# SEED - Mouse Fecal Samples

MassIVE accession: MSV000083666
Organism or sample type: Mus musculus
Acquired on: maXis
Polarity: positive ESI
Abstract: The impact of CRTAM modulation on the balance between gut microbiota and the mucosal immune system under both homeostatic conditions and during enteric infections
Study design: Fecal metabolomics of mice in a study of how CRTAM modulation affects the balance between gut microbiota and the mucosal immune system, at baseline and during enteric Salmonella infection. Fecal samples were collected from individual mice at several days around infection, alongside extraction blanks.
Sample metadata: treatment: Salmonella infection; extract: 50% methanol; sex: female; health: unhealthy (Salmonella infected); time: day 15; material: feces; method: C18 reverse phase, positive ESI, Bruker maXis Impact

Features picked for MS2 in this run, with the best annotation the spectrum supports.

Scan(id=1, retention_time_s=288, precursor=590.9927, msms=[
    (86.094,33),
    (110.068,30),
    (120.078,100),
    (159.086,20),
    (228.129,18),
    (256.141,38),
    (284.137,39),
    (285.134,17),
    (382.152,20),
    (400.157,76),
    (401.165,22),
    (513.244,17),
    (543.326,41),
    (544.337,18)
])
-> Not annotated.

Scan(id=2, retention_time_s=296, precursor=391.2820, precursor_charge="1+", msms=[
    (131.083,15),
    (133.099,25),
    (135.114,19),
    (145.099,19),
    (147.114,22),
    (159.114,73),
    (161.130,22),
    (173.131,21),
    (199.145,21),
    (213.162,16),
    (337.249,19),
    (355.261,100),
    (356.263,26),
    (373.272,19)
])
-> Ion formula probably C24H39O4+.
Annotated peaks: 131.083 C10H11+; 133.099 C10H13+; 135.114 C10H15+; 145.099 C11H13+; 147.114 C11H15+; 159.114 C12H15+; 161.130 C12H17+; 173.131 C13H17+; 199.145 C15H19+; 213.162 C16H21+; 337.249 C24H33O+ loss of 3 H2O; 355.261 C24H35O2+ loss of 2 H2O; 373.272 C24H37O3+ loss of H2O

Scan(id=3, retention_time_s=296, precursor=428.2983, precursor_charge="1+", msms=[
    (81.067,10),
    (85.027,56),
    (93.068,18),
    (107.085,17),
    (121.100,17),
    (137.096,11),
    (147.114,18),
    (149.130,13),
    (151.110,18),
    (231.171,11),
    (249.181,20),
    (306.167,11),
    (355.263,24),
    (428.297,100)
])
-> [M+H]+ of CAR 16:2;O2, C23H41NO6 (rule-based lipid annotation).
Annotated peaks: 85.027 C4H5O2+; 93.068 C7H9+; 107.085 C8H11+; 121.100 C9H13+; 137.096 C9H13O+; 147.114 C11H15+; 149.130 C11H17+; 151.110 C10H15O+; 231.171 C16H23O+; 249.181 C16H25O2+; 428.297 C23H42NO6+ precursor

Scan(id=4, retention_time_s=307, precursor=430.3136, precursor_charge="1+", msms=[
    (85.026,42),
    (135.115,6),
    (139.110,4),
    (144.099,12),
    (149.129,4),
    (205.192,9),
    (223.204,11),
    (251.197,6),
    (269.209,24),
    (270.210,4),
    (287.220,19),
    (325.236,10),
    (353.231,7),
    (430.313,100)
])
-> acylcarnitine; CAR 16:1;O2; C23H43NO6; [M+H]+.
Annotated peaks: 85.026 C4H5O2+; 135.115 C10H15+; 139.110 C9H15O+; 144.099 C7H14NO2+; 205.192 C15H25+; 223.204 C15H27O+; 251.197 C16H27O2+; 269.209 C16H29O3+; 287.220 C16H31O4+; 325.236 C19H33O4+; 353.231 C20H33O5+ loss of C3H11NO; 430.313 C23H44NO6+ precursor

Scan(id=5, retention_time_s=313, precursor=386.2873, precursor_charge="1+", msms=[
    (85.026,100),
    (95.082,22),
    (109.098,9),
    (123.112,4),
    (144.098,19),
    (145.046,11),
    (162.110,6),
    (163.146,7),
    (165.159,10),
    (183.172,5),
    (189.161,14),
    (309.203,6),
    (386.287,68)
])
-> Ion formula C21H40NO5+; adduct and structure open.
Annotated peaks: 85.026 C4H5O2+; 162.110 C7H16NO3+; 163.146 C12H19+; 183.172 C12H23O+; 189.161 C14H21+; 309.203 C18H29O4+ loss of C3H11NO; 386.287 C21H40NO5+ precursor
